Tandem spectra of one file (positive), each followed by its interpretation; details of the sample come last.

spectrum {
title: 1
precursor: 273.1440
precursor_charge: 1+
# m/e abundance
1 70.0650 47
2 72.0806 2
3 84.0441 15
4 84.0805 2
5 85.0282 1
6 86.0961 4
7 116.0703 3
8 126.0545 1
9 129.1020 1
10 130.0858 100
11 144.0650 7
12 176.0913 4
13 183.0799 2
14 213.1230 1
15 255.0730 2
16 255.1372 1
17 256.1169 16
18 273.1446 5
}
Fragments: 256.1169 C12H18NO5+, 130.0858 C6H12NO2+, 84.0441 C4H6NO+, 70.0650 C4H8N+. Likely formula C12H20N2O5 ([M+H]+, ion C12H21N2O5+). Likely class: Carboxylic acids and derivatives. Estimated probability 0.99. It comes off at 3.2 min.
Possible structures for C12H20N2O5 [M+H]+ (probability): COC(=O)C(N)CCC(=O)N1CCCC1C(=O)OC (in silico) (0.17) | none of these (0.83)

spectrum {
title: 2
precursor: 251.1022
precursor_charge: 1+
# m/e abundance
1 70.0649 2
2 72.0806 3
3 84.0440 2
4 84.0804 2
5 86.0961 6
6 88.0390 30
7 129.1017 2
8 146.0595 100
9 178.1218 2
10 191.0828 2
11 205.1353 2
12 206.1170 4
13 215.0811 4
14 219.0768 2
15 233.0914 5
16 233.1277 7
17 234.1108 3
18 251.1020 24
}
Fragments: 233.0914 C12H13N2O3+, 146.0595 C9H8NO+, 88.0390 C3H6NO2+. Likely formula C12H14N2O4 ([M+H]+, ion C12H15N2O4+). Estimated probability 0.78. It comes off at 3.3 min.
Possible structures for C12H14N2O4 [M+H]+ (probability): COC(=O)C(N)CC1(O)C(=O)Nc2ccccc21 (in silico) (0.10) | none of these (0.90)

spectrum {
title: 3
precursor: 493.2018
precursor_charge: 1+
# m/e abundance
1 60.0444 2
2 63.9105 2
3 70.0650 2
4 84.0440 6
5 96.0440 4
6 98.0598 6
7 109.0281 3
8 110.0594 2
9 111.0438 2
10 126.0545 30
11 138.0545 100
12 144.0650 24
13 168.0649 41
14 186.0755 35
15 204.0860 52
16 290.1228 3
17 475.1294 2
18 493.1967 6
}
Ion formula C20H33N2O12+; adduct and structure open. Likely class: Organooxygen compounds. Estimated probability 1.00. It comes off at 3.3 min.

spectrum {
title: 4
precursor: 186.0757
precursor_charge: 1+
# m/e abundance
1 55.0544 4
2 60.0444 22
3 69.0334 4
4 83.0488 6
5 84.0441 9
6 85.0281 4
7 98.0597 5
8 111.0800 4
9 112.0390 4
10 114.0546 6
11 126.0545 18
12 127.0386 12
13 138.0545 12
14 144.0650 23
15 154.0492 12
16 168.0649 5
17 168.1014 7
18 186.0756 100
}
Fragments: 154.0492 C7H8NO3+, 144.0650 C6H10NO3+, 126.0545 C6H8NO2+, 60.0444 C2H6NO+. Ion formula C8H12NO4+; adduct and structure open. Estimated probability 0.99. It comes off at 3.3 min.

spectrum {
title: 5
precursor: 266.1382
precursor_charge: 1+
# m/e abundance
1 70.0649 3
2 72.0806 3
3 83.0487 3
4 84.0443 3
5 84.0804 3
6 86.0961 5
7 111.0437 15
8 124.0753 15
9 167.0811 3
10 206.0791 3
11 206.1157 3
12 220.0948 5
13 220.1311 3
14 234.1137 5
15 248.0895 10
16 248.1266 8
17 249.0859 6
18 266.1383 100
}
Peaks explained: 124.0753 C7H10NO+, 111.0437 C6H7O2+. Ion formula C14H20NO4+; adduct and structure open. Estimated probability 0.99. It comes off at 3.4 min.

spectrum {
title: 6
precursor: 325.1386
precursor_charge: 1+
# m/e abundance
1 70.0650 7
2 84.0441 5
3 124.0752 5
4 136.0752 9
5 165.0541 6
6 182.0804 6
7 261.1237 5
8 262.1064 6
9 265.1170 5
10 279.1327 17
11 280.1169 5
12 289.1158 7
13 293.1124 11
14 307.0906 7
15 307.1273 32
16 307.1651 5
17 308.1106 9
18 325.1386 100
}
Fragments: 307.1273 C15H19N2O5+, 293.1124 C14H17N2O5+, 279.1327 C14H19N2O4+, 262.1064 C14H16NO4+, 136.0752 C8H10NO+, 70.0650 C4H8N+. Likely formula C15H20N2O6 ([M+H]+, ion C15H21N2O6+). Estimated probability 0.84. It comes off at 3.4 min.
Possible structures for C15H20N2O6 [M+H]+ (probability): NC(CCCC(=O)NC(Cc1ccc(O)cc1)C(=O)O)C(=O)O (in silico) (0.13) | none of these (0.87)

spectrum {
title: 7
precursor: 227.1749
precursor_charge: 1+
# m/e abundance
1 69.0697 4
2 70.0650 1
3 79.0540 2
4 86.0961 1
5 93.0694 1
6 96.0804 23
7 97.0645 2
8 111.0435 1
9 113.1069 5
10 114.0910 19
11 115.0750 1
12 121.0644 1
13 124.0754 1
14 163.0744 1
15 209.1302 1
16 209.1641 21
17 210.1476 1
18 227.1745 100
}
Peaks explained: 209.1641 C12H21N2O+, 114.0910 C6H12NO+, 113.1069 C6H13N2+, 96.0804 C6H10N+. Ion formula C12H23N2O2+; adduct and structure open. Estimated probability 0.99. It comes off at 3.4 min.

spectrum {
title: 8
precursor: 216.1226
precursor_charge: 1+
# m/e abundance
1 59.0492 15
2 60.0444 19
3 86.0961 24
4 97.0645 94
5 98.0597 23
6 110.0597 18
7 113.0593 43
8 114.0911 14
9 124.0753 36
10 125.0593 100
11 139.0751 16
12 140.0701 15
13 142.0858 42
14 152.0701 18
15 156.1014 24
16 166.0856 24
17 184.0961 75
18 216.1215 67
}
Ion formula C10H18NO4+; adduct and structure open. Estimated probability 1.00. It comes off at 3.4 min.

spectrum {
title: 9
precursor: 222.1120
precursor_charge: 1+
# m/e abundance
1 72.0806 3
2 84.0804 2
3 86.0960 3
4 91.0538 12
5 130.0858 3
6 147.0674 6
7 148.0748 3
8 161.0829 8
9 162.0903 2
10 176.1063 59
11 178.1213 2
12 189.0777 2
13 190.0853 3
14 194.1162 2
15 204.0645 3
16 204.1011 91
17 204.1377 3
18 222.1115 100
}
Ion formula C12H16NO3+; adduct and structure open. Estimated probability 1.00. It comes off at 3.4 min.

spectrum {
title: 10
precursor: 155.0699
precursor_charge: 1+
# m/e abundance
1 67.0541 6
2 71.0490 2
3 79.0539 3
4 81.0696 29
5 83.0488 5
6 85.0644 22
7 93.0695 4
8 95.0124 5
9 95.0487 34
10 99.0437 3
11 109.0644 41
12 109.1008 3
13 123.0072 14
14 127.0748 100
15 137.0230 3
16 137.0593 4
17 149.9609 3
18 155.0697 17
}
Fragment formulas: 127.0748 C7H11O2+, 109.0644 C7H9O+, 95.0487 C6H7O+, 81.0696 C6H9+. Ion formula C8H11O3+; adduct and structure open. Estimated probability 0.99. It comes off at 3.4 min.

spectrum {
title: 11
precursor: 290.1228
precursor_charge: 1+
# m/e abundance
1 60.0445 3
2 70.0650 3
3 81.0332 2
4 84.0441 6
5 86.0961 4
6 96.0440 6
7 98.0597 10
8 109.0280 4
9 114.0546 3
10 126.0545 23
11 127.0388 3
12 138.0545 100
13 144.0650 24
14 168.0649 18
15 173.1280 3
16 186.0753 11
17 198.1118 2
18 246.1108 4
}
Ion formula C12H20NO7+; adduct and structure open. Likely class: Organooxygen compounds. Estimated probability 1.00. It comes off at 3.4 min.

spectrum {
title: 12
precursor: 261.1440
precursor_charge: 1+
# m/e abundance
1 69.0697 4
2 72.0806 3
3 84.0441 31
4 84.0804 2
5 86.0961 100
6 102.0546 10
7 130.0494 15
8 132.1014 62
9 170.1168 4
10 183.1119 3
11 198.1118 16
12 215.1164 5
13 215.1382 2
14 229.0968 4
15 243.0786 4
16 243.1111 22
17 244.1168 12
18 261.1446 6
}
Likely formula C11H20N2O5 ([M+H]+, ion C11H21N2O5+). Estimated probability 0.98. It comes off at 3.5 min.
Possible structures for C11H20N2O5 [M+H]+ (probability): gamma-Glutamylleucine, CC(C)CC(NC(=O)CCC(N)C(=O)O)C(=O)O (0.30) | gamma-Glu-Ile, CCC(C)C(NC(=O)CCC(N)C(=O)O)C(=O)O (0.11) | none of these (0.59)

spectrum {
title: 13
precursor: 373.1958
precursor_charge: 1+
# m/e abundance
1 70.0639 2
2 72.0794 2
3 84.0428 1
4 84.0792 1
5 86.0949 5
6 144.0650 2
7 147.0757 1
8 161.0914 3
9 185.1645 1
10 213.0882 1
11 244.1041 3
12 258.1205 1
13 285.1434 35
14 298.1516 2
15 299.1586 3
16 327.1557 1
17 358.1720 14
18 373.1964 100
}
Likely formula C17H28N2O7 ([M+H]+, ion C17H29N2O7+). Estimated probability 0.97. It comes off at 3.5 min.

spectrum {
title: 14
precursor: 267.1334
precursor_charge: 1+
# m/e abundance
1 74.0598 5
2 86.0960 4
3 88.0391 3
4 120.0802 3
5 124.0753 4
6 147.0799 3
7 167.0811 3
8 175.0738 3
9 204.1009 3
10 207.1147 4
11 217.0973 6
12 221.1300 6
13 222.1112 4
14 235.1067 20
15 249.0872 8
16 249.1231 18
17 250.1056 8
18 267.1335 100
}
Ion formula C13H19N2O4+; adduct and structure open. Estimated probability 0.91. It comes off at 3.5 min.

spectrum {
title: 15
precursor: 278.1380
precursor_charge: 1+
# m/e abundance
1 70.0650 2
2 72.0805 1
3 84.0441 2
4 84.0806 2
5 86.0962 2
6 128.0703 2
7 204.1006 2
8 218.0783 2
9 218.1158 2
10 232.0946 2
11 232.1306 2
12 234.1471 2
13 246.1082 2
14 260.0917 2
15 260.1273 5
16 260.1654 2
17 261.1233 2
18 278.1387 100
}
Ion formula C15H20NO4+; adduct and structure open. Estimated probability 0.98. It comes off at 3.5 min.

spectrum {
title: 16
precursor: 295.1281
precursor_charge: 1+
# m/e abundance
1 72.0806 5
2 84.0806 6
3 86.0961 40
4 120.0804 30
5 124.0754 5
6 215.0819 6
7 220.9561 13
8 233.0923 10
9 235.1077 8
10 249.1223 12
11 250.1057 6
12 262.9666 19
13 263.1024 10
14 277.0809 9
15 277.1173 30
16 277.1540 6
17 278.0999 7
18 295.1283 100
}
Fragments: 120.0804 C8H10N+, 86.0961 C5H12N+. Likely formula C14H18N2O5 ([M+H]+, ion C14H19N2O5+). Estimated probability 0.87. It comes off at 3.5 min.
Possible structures for C14H18N2O5 [M+H]+ (probability): NC(=O)CCC(NC(Cc1ccccc1)C(=O)O)C(=O)O (0.13) | Aspartame, COC(=O)C(Cc1ccccc1)NC(=O)C(N)CC(=O)O (0.07) | none of these (0.80)

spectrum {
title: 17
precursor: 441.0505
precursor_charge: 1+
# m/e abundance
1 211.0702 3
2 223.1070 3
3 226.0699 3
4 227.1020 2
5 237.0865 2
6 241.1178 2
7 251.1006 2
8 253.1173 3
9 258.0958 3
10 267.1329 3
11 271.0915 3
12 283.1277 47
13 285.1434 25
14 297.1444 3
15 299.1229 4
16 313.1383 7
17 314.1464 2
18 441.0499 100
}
Not annotated. It comes off at 3.5 min.

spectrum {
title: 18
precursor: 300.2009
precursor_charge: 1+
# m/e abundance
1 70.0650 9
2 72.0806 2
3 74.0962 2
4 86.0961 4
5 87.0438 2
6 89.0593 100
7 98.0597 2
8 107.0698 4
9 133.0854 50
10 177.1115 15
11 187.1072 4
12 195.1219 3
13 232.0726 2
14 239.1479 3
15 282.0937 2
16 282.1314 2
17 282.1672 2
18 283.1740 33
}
Fragment formulas: 283.1740 C12H27O7+, 133.0854 C6H13O3+, 89.0593 C4H9O2+. C12H26O7, seen as [M+NH4]+; assigned to Hexaethylene glycol, OCCOCCOCCOCCOCCOCCO. Estimated probability 0.93. It comes off at 3.5 min.
Possible structures for C12H26O7 [M+NH4]+ (probability): Hexaethylene glycol, OCCOCCOCCOCCOCCOCCO (0.93) | none of these (0.07)

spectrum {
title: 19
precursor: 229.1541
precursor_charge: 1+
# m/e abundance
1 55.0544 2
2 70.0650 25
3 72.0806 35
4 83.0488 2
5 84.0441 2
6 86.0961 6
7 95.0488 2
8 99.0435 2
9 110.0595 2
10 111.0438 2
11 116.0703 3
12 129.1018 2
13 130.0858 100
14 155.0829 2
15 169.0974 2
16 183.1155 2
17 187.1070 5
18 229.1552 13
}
Main product ions: 130.0858 C6H12NO2+, 86.0961 C5H12N+, 72.0806 C4H10N+, 70.0650 C4H8N+. Likely formula C11H20N2O3 ([M+H]+, ion C11H21N2O3+). Estimated probability 0.97. It comes off at 3.6 min.

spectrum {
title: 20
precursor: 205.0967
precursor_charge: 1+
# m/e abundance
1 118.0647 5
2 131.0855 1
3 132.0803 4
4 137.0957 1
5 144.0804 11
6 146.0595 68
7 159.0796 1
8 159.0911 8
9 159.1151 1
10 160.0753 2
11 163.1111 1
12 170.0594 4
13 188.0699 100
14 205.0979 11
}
Fragments: 188.0699 C11H10NO2+, 146.0595 C9H8NO+. [M+H]+ of Tryptophan (C11H12N2O2); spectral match. NC(Cc1c[nH]c2ccccc12)C(=O)O The isomer O=C(O)CNCc1c[nH]c2ccccc12 fits about as well. Class: Indoles and derivatives. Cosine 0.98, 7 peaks. It comes off at 3.6 min.

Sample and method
Source given for the study: environmental samples
Study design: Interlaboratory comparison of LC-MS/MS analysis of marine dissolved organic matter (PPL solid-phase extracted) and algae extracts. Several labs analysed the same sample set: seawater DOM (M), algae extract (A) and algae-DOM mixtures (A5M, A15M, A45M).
Run details: extract: PPL solid-phase extraction; method: laboratory 16; material: algae extract 15% in marine DOM
Title: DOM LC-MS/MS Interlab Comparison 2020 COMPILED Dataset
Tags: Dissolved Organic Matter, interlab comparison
